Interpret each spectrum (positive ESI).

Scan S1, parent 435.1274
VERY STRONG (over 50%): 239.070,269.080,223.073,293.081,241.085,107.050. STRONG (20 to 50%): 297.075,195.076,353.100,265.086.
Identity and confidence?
Ion C21H23O10+, likely [M+H]+ of C21H22O10; structure open. Retention time: 2.6 min.
Peak formulas, by exact mass: 353.100 C20H17O6+ (CH6O4 lost); 297.075 C17H13O5+; 293.081 C18H13O4+; 269.080 C16H13O4+; 265.086 C17H13O3+; 241.085 C15H13O3+; 239.070 C15H11O3+; 107.050 C7H7O+
Ranked candidates for C21H22O10 [M+H]+: O=C1c2ccc(O)c(C3OC(CO)C(O)C(O)C3O)c2OC1(O)Cc1ccc(O)cc1 (0.24); something else (0.76)

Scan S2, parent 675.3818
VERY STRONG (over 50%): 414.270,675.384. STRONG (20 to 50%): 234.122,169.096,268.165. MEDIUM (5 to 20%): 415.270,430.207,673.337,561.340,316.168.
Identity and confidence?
Ion C32H51N8O8+, likely [M+H]+ of C32H50N8O8; structure open. Class: Carboxylic acids and derivatives. Retention time: 2.8 min.
Peak formulas, by exact mass: 675.384 precursor; 561.340 C28H45N6O6+; 430.207 C21H28N5O5+; 414.270 C19H36N5O5+; 316.168 C22H22NO+; 268.165 C13H22N3O3+; 169.096 C8H13N2O2+
Ranked candidates for C32H50N8O8 [M+H]+: CC(NC(=O)C1CCCN1C(=O)C(Cc1ccccc1)NC(=O)C(N)CC(N)=O)C(=O)NC(C(=O)NC(CCCCN)C(=O)O)C(C)C (in silico) (0.22); something else (0.78)

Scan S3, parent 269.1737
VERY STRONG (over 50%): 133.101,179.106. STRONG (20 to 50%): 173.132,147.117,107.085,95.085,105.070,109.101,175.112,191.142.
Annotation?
Level 3: related to the [M+H]+ ion of artemisinin, CC1CCC2C(C)C(=O)OC3OC4(C)CCC1C32OO4, with +H2 -O (-13.9793 Da). (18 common, 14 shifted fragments) Ion C15H25O4+, neutral C15H24O4. The scaffold is a hypothesis. Retention time: 2.9 min.
Peak formulas, by exact mass: 191.142 C13H19O+ (C2H6O3 lost); 179.106 C11H15O2+ (C4H10O2 lost); 175.112 C12H15O+ (C3H10O3 lost); 173.132 C13H17+ (C2H8O4 lost); 147.117 C11H15+; 133.101 C10H13+; 109.101 C8H13+; 107.085 C8H11+; 105.070 C8H9+; 95.085 C7H11+

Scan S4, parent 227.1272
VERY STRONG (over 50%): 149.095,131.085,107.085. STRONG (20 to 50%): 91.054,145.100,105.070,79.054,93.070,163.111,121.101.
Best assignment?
Neutral formula C12H18O4 ([M+H]+); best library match 12-hydroxyjasmonic acid, SMILES O=C(O)CC1CCC(=O)C1CC=CCCO. Class: Lipids and lipid-like molecules / Fatty Acyls. Retention time: 3.0 min.
Peak formulas, by exact mass: 163.111 C11H15O+ (CH2O2 + H2O lost); 149.095 C10H13O+ (C2H6O3 lost); 145.100 C11H13+ (CH6O4 lost); 131.085 C10H11+ (C2H8O4 lost); 121.101 C9H13+; 107.085 C8H11+; 105.070 C8H9+; 93.070 C7H9+; 91.054 C7H7+; 79.054 C6H7+

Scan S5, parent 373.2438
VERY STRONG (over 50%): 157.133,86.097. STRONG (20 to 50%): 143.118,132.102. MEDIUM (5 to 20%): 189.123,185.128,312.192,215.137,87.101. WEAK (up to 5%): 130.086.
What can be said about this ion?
Ion C17H33N4O5+, likely [M+H]+ of C17H32N4O5; structure open. Class: Polypeptides. Retention time: 3.2 min.
Peak formulas, by exact mass: 215.137 C10H19N2O3+; 189.123 C8H17N2O3+; 185.128 C9H17N2O2+; 157.133 C8H17N2O+; 143.118 C7H15N2O+; 132.102 C6H14NO2+; 130.086 C6H12NO2+; 86.097 C5H12N+

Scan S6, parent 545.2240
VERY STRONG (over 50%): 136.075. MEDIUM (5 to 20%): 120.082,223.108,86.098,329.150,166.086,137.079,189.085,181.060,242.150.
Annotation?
Ion C26H33N4O9+, likely [M+H]+ of C26H32N4O9; structure open. Class: Polypeptides. Retention time: 3.2 min.
Peak formulas, by exact mass: 329.150 C18H21N2O4+; 242.150 C11H20N3O3+; 223.108 C11H15N2O3+; 189.085 C7H13N2O4+; 181.060 C8H9N2O3+; 166.086 C9H12NO2+; 136.075 C8H10NO+
Ranked candidates for C26H32N4O9 [M+H]+: NC(CCC(=O)O)C(=O)NC(CO)C(=O)NC(Cc1ccc(O)cc1)C(=O)NC(Cc1ccccc1)C(=O)O (in silico) (0.21); something else (0.79)

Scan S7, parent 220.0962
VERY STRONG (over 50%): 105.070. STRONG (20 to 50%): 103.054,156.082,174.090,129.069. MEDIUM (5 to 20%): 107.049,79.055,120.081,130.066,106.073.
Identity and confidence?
Ion formula C12H14NO3+; adduct and structure open. Class: Carboxylic acids and derivatives. Retention time: 3.3 min.
Peak formulas, by exact mass: 174.090 C11H12NO+ (CH2O2 lost); 129.069 C10H9+ (C2H5NO3 lost); 120.081 C8H10N+; 107.049 C7H7O+; 105.070 C8H9+; 103.054 C8H7+; 79.055 C6H7+

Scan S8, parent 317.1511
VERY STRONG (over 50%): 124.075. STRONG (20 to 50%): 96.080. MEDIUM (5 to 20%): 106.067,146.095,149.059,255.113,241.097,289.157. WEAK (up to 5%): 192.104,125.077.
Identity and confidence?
Ion C17H21N2O4+, likely [M+H]+ of C17H20N2O4; structure open. Class: Carboxylic acids and derivatives. Retention time: 3.5 min.
Peak formulas, by exact mass: 255.113 C15H15N2O2+ (C2H6O2 lost); 241.097 C14H13N2O2+ (C3H8O2 lost); 149.059 C9H9O2+; 146.095 C10H12N+; 124.075 C7H10NO+; 96.080 C6H10N+

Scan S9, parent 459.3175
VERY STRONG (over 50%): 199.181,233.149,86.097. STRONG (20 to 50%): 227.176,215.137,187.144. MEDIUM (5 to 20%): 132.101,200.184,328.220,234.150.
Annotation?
Ion C22H43N4O6+, likely [M+H]+ of C22H42N4O6; structure open. Class: Polypeptides. Retention time: 3.6 min.
Peak formulas, by exact mass: 233.149 C10H21N2O4+; 227.176 C12H23N2O2+; 215.137 C10H19N2O3+; 199.181 C11H23N2O+; 187.144 C9H19N2O2+; 132.101 C6H14NO2+; 86.097 C5H12N+

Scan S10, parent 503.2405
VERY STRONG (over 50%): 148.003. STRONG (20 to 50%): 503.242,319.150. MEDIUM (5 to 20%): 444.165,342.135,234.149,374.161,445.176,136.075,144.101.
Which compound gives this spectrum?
Ion C21H40N2NaO8S+, likely [M+Na]+ of C21H40N2O8S; structure open. Class: Fatty Acyls. Retention time: 3.7 min.
Peak formulas, by exact mass: 503.242 precursor; 444.165 C18H31NNaO8S+ (C3H9N lost); 342.135 C14H25NNaO5S+; 234.149 C14H20NO2+; 144.101 C7H14NO2+; 136.075 C8H10NO+
Ranked candidates for C21H40N2O8S [M+Na]+: C[N+](C)(C)CC(CC(=O)[O-])OC(=O)CCCCCCCCCCC(=O)NCCS(=O)(=O)O (in silico) (0.22); something else (0.78)

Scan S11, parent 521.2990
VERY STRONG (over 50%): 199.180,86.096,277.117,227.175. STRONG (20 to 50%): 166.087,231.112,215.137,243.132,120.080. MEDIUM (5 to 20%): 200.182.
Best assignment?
Ion C26H41N4O7+, likely [M+H]+ of C26H40N4O7; structure open. Retention time: 3.7 min.
Peak formulas, by exact mass: 277.117 C14H17N2O4+; 243.132 C11H19N2O4+; 231.112 C13H15N2O2+; 227.175 C12H23N2O2+; 215.137 C10H19N2O3+; 199.180 C11H23N2O+; 166.087 C9H12NO2+; 120.080 C8H10N+; 86.096 C5H12N+
Ranked candidates for C26H40N4O7 [M+H]+: CCC(C)C(N)C(=O)NC(C(=O)NC(CCC(=O)O)C(=O)NC(Cc1ccccc1)C(=O)O)C(C)CC (in silico) (0.11); CCC(C)C(N)C(=O)NC(CC(C)C)C(=O)NC(CCC(=O)O)C(=O)NC(Cc1ccccc1)C(=O)O (in silico) (0.04); CCC(C)C(NC(=O)C(N)CC(C)C)C(=O)NC(CCC(=O)O)C(=O)NC(Cc1ccccc1)C(=O)O (in silico) (0.04); something else (0.81)

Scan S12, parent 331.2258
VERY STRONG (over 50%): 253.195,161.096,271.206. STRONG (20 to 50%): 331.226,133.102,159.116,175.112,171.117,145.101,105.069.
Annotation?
Ion formula C21H31O3+; adduct and structure open. Retention time: 3.8 min.
Peak formulas, by exact mass: 331.226 precursor; 271.206 C19H27O+ (C2H4O2 lost); 253.195 C19H25+ (C2H6O3 lost); 175.112 C12H15O+; 171.117 C13H15+; 161.096 C11H13O+; 159.116 C12H15+; 145.101 C11H13+; 133.102 C10H13+; 105.069 C8H9+

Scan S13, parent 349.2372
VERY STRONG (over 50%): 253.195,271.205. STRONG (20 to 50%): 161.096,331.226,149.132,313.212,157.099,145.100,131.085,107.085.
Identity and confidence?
Ion C21H33O4+, likely [M+H]+ of C21H32O4; structure open. Class: Steroids and steroid derivatives. Retention time: 3.8 min.
Peak formulas, by exact mass: 331.226 C21H31O3+ (H2O lost); 271.205 C19H27O+ (C2H6O3 lost); 253.195 C19H25+ (C2H8O4 lost); 161.096 C11H13O+; 149.132 C11H17+; 145.100 C11H13+; 131.085 C10H11+; 107.085 C8H11+
Ranked candidates for C21H32O4 [M+H]+: CC(=O)C1(O)CCC2C3CCC4CC(O)CCC4(C)C3C(=O)CC21C (0.44); Alfadolone, CC12CC(=O)C3C(CCC4CC(O)CCC43C)C1CCC2C(=O)CO (0.30); CC(=O)C1(O)CCC2C3CC(=O)C4CC(O)CCC4(C)C3CCC21C (0.06); something else (0.20)

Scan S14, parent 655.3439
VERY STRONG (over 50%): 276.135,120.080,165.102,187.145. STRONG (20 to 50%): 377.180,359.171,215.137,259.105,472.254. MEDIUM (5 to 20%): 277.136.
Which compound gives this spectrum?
Ion C33H47N6O8+, likely [M+H]+ of C33H46N6O8; structure open. Class: Carboxylic acids and derivatives. Retention time: 3.9 min.
Peak formulas, by exact mass: 472.254 C24H34N5O5+; 377.180 C18H25N4O5+; 165.102 C9H13N2O+; 120.080 C8H10N+
Ranked candidates for C33H46N6O8 [M+H]+: CCC(C)C(NC(=O)C(NC(=O)C(CCC(N)=O)NC(=O)C(N)Cc1ccccc1)C(C)O)C(=O)NC(Cc1ccccc1)C(=O)O (in silico) (0.13); CC(C)CC(NC(=O)C(NC(=O)C(CCC(N)=O)NC(=O)C(N)Cc1ccccc1)C(C)O)C(=O)NC(Cc1ccccc1)C(=O)O (in silico) (0.08); something else (0.79)

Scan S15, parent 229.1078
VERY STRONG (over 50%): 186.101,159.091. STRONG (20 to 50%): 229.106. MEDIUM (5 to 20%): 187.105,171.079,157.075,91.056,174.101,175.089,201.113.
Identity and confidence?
Ion C12H13N4O+, likely [M+H]+ of C12H12N4O; structure open. Retention time: 3.9 min.
Peak formulas, by exact mass: 229.106 precursor; 201.113 C11H13N4+ (CO lost); 186.101 C11H12N3+ (HNCO lost); 174.101 C10H12N3+ (C2HNO lost); 171.079 C10H9N3+•; 159.091 C10H11N2+ (C2H2N2O lost); 157.075 C10H9N2+ (C2H4N2O lost)

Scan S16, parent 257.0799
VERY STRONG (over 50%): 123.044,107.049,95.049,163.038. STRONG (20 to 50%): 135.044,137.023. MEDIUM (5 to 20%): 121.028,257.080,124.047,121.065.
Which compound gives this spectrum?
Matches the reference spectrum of Dihydrodaidzein. Formula C15H12O4, ion [M+H]+, structure O=C1c2ccc(O)cc2OCC1c1ccc(O)cc1. Compound class: Phenylpropanoids and polyketides > Isoflavonoids. Retention time: 3.9 min.
Peak formulas, by exact mass: 257.080 precursor; 163.038 C9H7O3+ (C6H6O lost); 137.023 C7H5O3+; 135.044 C8H7O2+; 123.044 C7H7O2+; 121.065 C8H9O+; 121.028 C7H5O2+; 107.049 C7H7O+; 95.049 C6H7O+

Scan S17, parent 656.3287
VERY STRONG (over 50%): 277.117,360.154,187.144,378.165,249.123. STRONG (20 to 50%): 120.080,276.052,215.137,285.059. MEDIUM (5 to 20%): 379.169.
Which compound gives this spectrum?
Ion C33H46N5O9+, likely [M+H]+ of C33H45N5O9; structure open. Class: Carboxylic acids and derivatives. Retention time: 4.0 min.
Peak formulas, by exact mass: 378.165 C18H24N3O6+; 360.154 C18H22N3O5+; 277.117 C14H17N2O4+; 249.123 C13H17N2O3+; 187.144 C9H19N2O2+; 120.080 C8H10N+
Ranked candidates for C33H45N5O9 [M+H]+: CCC(C)C(NC(=O)C(NC(=O)C(CCC(=O)O)NC(=O)C(N)Cc1ccccc1)C(C)O)C(=O)NC(Cc1ccccc1)C(=O)O (in silico) (0.12); CC(C)CC(NC(=O)C(NC(=O)C(CCC(=O)O)NC(=O)C(N)Cc1ccccc1)C(C)O)C(=O)NC(Cc1ccccc1)C(=O)O (in silico) (0.07); something else (0.81)

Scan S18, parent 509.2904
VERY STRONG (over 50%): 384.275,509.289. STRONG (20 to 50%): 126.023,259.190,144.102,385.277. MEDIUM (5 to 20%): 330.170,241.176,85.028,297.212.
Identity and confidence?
Ion C23H45N2O8S+, likely [M+H]+ of C23H44N2O8S; structure open. Class: Fatty Acyls. Retention time: 4.2 min.
Peak formulas, by exact mass: 509.289 precursor; 384.275 C21H38NO5+; 259.190 C14H27O4+; 144.102 C7H14NO2+; 85.028 C4H5O2+
Ranked candidates for C23H44N2O8S [M+H]+: C[N+](C)(C)CC(CC(=O)[O-])OC(=O)CCCCCCCCCCCCC(=O)NCCS(=O)(=O)O (in silico) (0.22); something else (0.78)

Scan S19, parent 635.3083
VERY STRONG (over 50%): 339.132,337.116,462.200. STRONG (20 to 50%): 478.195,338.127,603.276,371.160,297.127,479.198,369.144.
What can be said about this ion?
Ion C34H43N4O8+, likely [M+H]+ of C34H42N4O8; structure open. Class: Tetrapyrroles and derivatives. Retention time: 4.4 min.
Peak formulas, by exact mass: 603.276 C33H39N4O7+ (CH4O lost); 478.195 C26H28N3O6+; 462.200 C26H28N3O5+; 369.144 C20H21N2O5+; 339.132 C19H19N2O4+; 338.127 C22H16N3O+; 337.116 C19H17N2O4+
Ranked candidates for C34H42N4O8 [M+H]+: CCC1=C(C)C(Cc2[nH]c(C3c4[nH]c(CC5NC(=O)C(C)=C5CCO)c(C)c4C(=O)C3C(=O)OC)c(CCC(=O)O)c2C)NC1=O (in silico) (0.21); something else (0.79)

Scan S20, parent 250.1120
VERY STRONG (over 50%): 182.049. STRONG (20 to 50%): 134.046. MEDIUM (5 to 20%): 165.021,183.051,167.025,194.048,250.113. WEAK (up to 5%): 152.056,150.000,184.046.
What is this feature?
Ion C11H16N5S+, likely [M+H]+ of C11H15N5S; structure open. Class: Imidazopyrimidines. Retention time: 4.5 min.
Peak formulas, by exact mass: 250.113 precursor; 194.048 C7H8N5S+ (C4H8 lost); 182.049 C6H8N5S+ (C5H8 lost); 134.046 C5H4N5+
Ranked candidates for C11H15N5S [M+H]+: N-(3-methylbut-2-enyl)-2-methylsulfanyl-7H-purin-6-amine, CSc1nc(NCC=C(C)C)c2[nH]cnc2n1 (0.34); something else (0.66)

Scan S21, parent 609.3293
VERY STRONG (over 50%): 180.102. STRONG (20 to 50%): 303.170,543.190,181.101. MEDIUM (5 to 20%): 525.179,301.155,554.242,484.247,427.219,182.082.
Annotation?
Ion C33H45N4O7+, likely [M+H]+ of C33H44N4O7; structure open. Class: Tetrapyrroles and derivatives. Retention time: 4.6 min.
Peak formulas, by exact mass: 484.247 C31H34NO4+; 303.170 C17H23N2O3+; 301.155 C17H21N2O3+; 182.082 C9H12NO3+; 181.101 C14H13+; 180.102 C10H14NO2+
Ranked candidates for C33H44N4O7 [M+H]+: CCC1=C(C)C(Cc2[nH]c(Cc3[nH]c(CC4NC(=O)C(C)=C4CCO)c(C)c3CCC(=O)O)c(CCC(=O)O)c2C)NC1=O (0.23); CC=C1C(=O)NC(Cc2[nH]c(Cc3[nH]c(=CC4NC(=O)C(C)C4CC)c(=CO)c3CCC(=O)O)c(CCC(=O)O)c2C)C1C (0.06); CCC1C(=O)NC(Cc2[nH]c(Cc3[nH]c(C=C4NC(=O)C(C)C4CC)c(C)c3CCC(=O)O)c(CCC(=O)O)c2C)C1=CO (0.05); something else (0.66)

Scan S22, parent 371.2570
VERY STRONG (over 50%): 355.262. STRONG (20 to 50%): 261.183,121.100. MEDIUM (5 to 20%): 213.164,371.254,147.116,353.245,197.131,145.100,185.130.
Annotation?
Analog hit: 1,3,12-Trihydroxycholan-24-oic acid | CC(CCC(=O)O)C1CCC2C3CCC4CC(O)CC(O)C4(C)C3CC(O)C12C | [M+H-2H2O]+ | delta -2.0157 | -H2. (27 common, 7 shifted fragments) Ion formula C24H35O3+. The scaffold is a hypothesis. Retention time: 4.6 min.
Peak formulas, by exact mass: 371.254 precursor; 353.245 C24H33O2+ (H2O lost); 261.183 C17H25O2+; 213.164 C16H21+; 197.131 C15H17+; 147.116 C11H15+; 145.100 C11H13+; 121.100 C9H13+

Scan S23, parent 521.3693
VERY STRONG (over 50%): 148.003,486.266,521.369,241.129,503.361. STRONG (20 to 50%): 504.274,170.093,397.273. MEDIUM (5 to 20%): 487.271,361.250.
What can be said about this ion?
Ion C28H49N4O5+, likely [M+H]+ of C28H48N4O5; structure open. Retention time: 5.1 min.
Peak formulas, by exact mass: 521.369 precursor; 503.361 C28H47N4O4+ (H2O lost); 397.273 C26H37O3+; 241.129 C10H17N4O3+; 170.093 C7H12N3O2+
Ranked candidates for C28H48N4O5 [M+H]+: CCCCCCC(O)CC=CCCCCCCCC(=O)NCCC(=O)NC(Cc1cncn1C)C(=O)O (in silico) (0.16); something else (0.84)

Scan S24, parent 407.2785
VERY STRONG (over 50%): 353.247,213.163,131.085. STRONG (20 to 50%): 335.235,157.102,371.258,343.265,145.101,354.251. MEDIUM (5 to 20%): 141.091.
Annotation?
Ion C24H39O5+, likely [M+H]+ of C24H38O5; structure open. Class: Steroids and steroid derivatives. Retention time: 5.2 min.
Peak formulas, by exact mass: 371.258 C24H35O3+ (2 H2O lost); 353.247 C24H33O2+ (3 H2O lost); 335.235 C24H31O+ (H8O4 lost); 213.163 C16H21+; 157.102 C12H13+; 145.101 C11H13+; 141.091 C8H13O2+; 131.085 C10H11+
Ranked candidates for C24H38O5 [M+H]+: CC(CCC(=O)O)C1CCC2C3C(=CC(O)C12C)C1(C)CCC(O)CC1CC3O (0.10); 3alpha,12beta-Dihydroxy-11-oxo-5beta-cholan-24-oic Acid, CC(CCC(=O)O)C1CCC2C3CCC4CC(O)CCC4(C)C3C(=O)C(O)C12C (0.06); CC(CCC(=O)O)C1CCC2C3C(O)CC4CC(O)CCC4(C)C3C(=O)CC12C (0.03); something else (0.81)

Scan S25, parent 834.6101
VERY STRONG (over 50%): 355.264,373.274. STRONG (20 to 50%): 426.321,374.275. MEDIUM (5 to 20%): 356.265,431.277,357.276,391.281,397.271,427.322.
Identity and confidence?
Ion formula C48H84NO10+; adduct and structure open. Class: Steroids and steroid derivatives. Retention time: 5.3 min.
Peak formulas, by exact mass: 431.277 C26H39O5+; 426.321 C24H44NO5+; 397.271 C26H37O3+; 391.281 C24H39O4+; 373.274 C24H37O3+; 357.276 C24H37O2+; 355.264 C24H35O2+

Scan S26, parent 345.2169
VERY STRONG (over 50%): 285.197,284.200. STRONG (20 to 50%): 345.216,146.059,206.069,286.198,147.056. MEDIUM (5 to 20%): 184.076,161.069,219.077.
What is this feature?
Ion C20H29N2O3+, likely [M+H]+ of C20H28N2O3; structure open. Retention time: 5.4 min.
Peak formulas, by exact mass: 345.216 precursor; 285.197 C18H25N2O+ (C2H4O2 lost); 284.200 C19H26NO+ (CH3NO2 lost); 219.077 C11H11N2O3+; 206.069 C10H10N2O3+•; 184.076 C12H10NO+; 147.056 C8H7N2O+; 146.059 C9H8NO+

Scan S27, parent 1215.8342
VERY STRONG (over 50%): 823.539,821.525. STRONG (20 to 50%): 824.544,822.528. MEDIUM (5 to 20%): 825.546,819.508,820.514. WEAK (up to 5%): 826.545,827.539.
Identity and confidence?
Not annotated. Retention time: 5.7 min.

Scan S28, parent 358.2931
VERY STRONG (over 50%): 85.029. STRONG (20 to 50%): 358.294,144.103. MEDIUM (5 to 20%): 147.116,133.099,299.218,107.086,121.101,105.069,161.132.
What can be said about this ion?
Ion formula C20H40NO4+; adduct and structure open. Class: Fatty Acyls. Retention time: 5.8 min.
Peak formulas, by exact mass: 358.294 precursor; 161.132 C12H17+; 147.116 C11H15+; 121.101 C9H13+; 107.086 C8H11+; 105.069 C8H9+; 85.029 C4H5O2+

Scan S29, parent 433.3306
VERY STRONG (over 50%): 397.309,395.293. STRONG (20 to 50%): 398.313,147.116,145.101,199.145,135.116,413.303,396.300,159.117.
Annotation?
Ion formula C27H45O4+; adduct and structure open. Class: Steroids and steroid derivatives. Retention time: 5.8 min.
Peak formulas, by exact mass: 397.309 C27H41O2+ (2 H2O lost); 396.300 C27H40O2+•; 159.117 C12H15+; 147.116 C11H15+; 145.101 C11H13+; 135.116 C10H15+

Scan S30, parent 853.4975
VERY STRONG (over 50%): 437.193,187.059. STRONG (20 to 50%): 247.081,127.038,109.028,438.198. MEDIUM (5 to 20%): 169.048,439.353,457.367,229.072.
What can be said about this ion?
Ion C45H73O15+, likely [M+H]+ of C45H72O15; structure open. Retention time: 5.9 min.
Peak formulas, by exact mass: 457.367 C30H49O3+; 439.353 C30H47O2+; 437.193 C26H29O6+; 247.081 C10H15O7+; 187.059 C8H11O5+; 169.048 C8H9O4+; 127.038 C6H7O3+; 109.028 C6H5O2+

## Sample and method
Sample origin: Acinonyx jubatus
MS platform: maXis
Preparation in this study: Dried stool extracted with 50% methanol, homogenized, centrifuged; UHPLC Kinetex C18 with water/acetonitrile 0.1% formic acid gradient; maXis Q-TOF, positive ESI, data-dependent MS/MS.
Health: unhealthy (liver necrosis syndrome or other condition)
Material: feces
Treatment: Special Beef diet
Data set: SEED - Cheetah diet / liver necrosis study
